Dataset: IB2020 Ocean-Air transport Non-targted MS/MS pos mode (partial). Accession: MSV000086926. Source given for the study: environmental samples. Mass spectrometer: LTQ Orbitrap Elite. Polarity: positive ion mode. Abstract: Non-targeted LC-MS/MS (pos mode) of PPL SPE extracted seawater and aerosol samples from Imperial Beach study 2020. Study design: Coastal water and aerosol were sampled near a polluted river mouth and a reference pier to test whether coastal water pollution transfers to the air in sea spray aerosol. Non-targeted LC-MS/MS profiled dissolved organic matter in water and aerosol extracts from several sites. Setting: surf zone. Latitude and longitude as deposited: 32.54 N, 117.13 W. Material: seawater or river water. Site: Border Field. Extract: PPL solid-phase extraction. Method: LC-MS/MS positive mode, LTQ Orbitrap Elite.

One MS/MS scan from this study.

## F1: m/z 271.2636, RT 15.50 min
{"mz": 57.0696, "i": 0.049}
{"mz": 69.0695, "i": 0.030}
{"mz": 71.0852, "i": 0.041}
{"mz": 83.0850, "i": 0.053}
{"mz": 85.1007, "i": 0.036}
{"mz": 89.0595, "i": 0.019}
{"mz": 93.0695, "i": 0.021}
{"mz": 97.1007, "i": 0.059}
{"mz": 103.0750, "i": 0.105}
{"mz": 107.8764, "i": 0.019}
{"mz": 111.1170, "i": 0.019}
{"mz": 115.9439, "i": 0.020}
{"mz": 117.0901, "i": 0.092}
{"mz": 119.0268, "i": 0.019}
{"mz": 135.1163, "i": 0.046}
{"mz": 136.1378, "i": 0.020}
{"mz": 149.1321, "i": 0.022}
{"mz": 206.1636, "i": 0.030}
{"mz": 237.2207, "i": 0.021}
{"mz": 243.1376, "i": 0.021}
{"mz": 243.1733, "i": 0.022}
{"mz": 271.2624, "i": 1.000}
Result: Ion C17H35O2+, likely [M+H]+ of C17H34O2; structure open. Class: Fatty Acyls.
Peak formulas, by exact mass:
57.0696: C4H9+
69.0695: C5H9+
71.0852: C5H11+
83.0850: C6H11+
85.1007: C6H13+
93.0695: C7H9+
97.1007: C7H13+
103.0750: C5H11O2+
111.1170: C8H15+
117.0901: C6H13O2+
135.1163: C10H15+
149.1321: C11H17+
237.2207: C16H29O+
271.2624: C17H35O2+ (precursor)
Structure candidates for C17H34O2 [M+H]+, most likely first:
Methyl hexadecanoate, CCCCCCCCCCCCCCCC(=O)OC: 0.14
methyl 2,5-dimethyltetradecanoate, CCCCCCCCCC(C)CCC(C)C(=O)OC: 0.04
other: 0.82
